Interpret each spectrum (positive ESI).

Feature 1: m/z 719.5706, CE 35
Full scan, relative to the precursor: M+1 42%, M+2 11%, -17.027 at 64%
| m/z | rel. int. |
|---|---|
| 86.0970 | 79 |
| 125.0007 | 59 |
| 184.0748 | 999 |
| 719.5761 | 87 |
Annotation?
Likely formula C39H79N2O7P ([M+H]+, ion C39H80N2O7P+). (p = 0.91). It comes off at 365 s.
Peak formulas, by exact mass: 719.5761 = C39H80N2O7P+ precursor | 184.0748 = C12H10NO+ | 125.0007 = C2H6O4P+ | 86.0970 = C5H12N+

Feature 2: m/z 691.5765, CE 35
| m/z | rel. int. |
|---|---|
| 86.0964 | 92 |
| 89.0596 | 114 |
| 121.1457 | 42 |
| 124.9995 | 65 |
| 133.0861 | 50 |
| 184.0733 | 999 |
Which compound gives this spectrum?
Likely formula C38H79N2O6P ([M+H]+, ion C38H80N2O6P+). Likely class: Sphingolipids. (p = 0.92). It comes off at 373 s.
Peak formulas, by exact mass: 184.0733 = C5H15NO4P+ | 124.9995 = C2H6O4P+ | 86.0964 = C5H12N+

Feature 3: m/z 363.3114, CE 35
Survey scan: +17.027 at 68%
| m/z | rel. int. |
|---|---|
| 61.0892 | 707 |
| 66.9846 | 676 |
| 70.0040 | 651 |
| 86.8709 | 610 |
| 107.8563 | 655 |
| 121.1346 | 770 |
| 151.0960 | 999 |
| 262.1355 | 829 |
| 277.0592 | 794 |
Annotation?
No confident match or formula. It comes off at 360 s.

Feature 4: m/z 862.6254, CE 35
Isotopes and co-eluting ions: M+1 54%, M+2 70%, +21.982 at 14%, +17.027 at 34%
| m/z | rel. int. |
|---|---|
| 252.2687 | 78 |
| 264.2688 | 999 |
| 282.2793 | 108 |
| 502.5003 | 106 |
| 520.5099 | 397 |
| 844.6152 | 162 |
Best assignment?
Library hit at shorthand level: Hex2Cer 18:1;O2/16:0 | C46H87NO13 | [M+H]+. Double-bond positions are not determined. Belongs to dihexosylceramide. It comes off at 380 s.
Peak formulas, by exact mass: 844.6152 = C46H86NO12+ (H2O lost) | 520.5099 = C34H66NO2+ | 282.2793 = C18H36NO+ | 264.2688 = C18H34N+ | 252.2687 = C17H34N+

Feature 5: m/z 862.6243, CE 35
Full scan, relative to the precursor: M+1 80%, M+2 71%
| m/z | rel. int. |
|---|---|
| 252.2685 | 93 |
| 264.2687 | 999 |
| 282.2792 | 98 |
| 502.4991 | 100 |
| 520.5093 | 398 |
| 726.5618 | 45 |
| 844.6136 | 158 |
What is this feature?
Hex2Cer 18:1;O2/16:0, C46H87NO13, [M+H]+ (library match). Double-bond positions are not determined. Belongs to dihexosylceramide. It comes off at 386 s.
Peak formulas, by exact mass: 520.5093 = C34H66NO2+ | 502.4991 = C34H64NO+ | 282.2792 = C18H36NO+ | 264.2687 = C18H34N+ | 252.2685 = C17H34N+

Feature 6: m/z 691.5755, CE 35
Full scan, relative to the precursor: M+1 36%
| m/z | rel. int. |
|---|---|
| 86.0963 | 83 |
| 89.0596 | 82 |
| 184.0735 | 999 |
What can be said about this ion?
sphingomyelin; SM 33:0;O2; C38H79N2O6P; [M+H]+. It comes off at 380 s.
Peak formulas, by exact mass: 184.0735 = C5H15NO4P+ | 86.0963 = C5H12N+

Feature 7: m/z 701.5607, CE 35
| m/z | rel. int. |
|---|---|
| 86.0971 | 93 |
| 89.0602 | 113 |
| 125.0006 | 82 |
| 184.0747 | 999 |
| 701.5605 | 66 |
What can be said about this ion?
Level 3: SM 34:2;O2 | C39H77N2O6P | [M+H]+. Sum composition; the individual chains are not resolved. It comes off at 363 s.
Peak formulas, by exact mass: 701.5605 = C39H78N2O6P+ precursor | 184.0747 = C12H10NO+ | 125.0006 = C2H6O4P+ | 86.0971 = C5H12N+

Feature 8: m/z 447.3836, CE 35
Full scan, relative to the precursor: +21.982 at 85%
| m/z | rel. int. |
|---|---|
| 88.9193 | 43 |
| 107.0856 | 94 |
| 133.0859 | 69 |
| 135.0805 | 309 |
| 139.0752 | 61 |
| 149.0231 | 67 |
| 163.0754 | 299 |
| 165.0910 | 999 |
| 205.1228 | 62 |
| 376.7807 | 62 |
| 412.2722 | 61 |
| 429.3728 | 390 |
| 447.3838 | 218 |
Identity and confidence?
Likely formula C29H50O3 ([M+H]+, ion C29H51O3+). Likely class: Prenol lipids. (p = 0.85). It comes off at 374 s.
Peak formulas, by exact mass: 447.3838 = C29H51O3+ precursor | 429.3728 = C29H49O2+ (H2O lost) | 205.1228 = C13H17O2+ | 165.0910 = C10H13O2+ | 163.0754 = C10H11O2+ | 139.0752 = C8H11O2+ | 135.0805 = C9H11O+ | 107.0856 = C8H11+
Structure candidates for C29H50O3 [M+H]+, most likely first: Tocopherylquinone, CC1=C(C)C(=O)C(CCC(C)(O)CCCC(C)CCCC(C)CCCC(C)C)=C(C)C1=O: 50% | CC1=C(C)C(=O)C2(CCC(C)CCCC(C)CCCC(C)CCCC(C)C)OC2(C)C1=O: 6% | CC1=C(C)C2=C(CCC(C)(CCCC(C)CCCC(C)CCCC(C)C)O2)C(C)(O)C1=O: 6% | Cc1c(O)c(C)c2c(c1CO)OC(C)(CCCC(C)CCCC(C)CCCC(C)C)CC2: 5% | CC1=C(C)C(C)(O)C(=O)C2=C1OC(C)(CCCC(C)CCCC(C)CCCC(C)C)CC2: 4% | something else: 29%

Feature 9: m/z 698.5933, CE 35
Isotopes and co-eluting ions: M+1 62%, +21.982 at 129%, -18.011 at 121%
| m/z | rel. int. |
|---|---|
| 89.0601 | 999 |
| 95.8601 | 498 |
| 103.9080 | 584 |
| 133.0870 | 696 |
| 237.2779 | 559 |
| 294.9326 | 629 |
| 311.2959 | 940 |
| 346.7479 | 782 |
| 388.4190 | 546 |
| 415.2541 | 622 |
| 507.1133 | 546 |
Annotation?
Unassigned. It comes off at 370 s.

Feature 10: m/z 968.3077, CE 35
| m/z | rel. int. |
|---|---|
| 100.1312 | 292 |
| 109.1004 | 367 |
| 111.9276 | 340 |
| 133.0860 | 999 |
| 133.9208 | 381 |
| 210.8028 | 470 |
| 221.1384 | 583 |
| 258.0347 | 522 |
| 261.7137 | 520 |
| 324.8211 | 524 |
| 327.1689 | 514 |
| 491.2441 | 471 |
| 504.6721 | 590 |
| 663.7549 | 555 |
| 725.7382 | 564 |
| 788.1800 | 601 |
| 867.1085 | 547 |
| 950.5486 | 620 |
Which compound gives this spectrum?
Unknown. It comes off at 364 s.

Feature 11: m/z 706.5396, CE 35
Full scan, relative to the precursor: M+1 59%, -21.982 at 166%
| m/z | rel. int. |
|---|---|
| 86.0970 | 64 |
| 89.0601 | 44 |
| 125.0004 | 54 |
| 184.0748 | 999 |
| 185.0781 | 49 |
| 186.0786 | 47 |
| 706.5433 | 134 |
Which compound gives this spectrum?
Likely formula C38H76NO8P ([M+H]+, ion C38H77NO8P+). Likely class: Glycerophospholipids. (p = 0.95). It comes off at 379 s.
Peak formulas, by exact mass: 706.5433 = C38H77NO8P+ precursor | 184.0748 = C12H10NO+ | 125.0004 = C2H6O4P+ | 86.0970 = C5H12N+

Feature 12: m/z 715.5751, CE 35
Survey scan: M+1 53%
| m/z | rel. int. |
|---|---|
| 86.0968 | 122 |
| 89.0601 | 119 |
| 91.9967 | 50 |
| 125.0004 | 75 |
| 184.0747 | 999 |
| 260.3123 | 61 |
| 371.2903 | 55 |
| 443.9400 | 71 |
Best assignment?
Lipid: SM 35:2;O2 (C40H79N2O6P, [M+H]+). It comes off at 370 s.
Peak formulas, by exact mass: 184.0747 = C12H10NO+ | 125.0004 = C2H6O4P+ | 86.0968 = C5H12N+

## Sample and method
Source: Homo sapiens
Mass spectrometer: Obitrap ID-X Tribrid
Clinical group: deceased body donor
Decomposition stage: Fresh
Material: tibial bone
Method: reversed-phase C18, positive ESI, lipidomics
Time: 2-10 days (fresh, pre-placement)
Project: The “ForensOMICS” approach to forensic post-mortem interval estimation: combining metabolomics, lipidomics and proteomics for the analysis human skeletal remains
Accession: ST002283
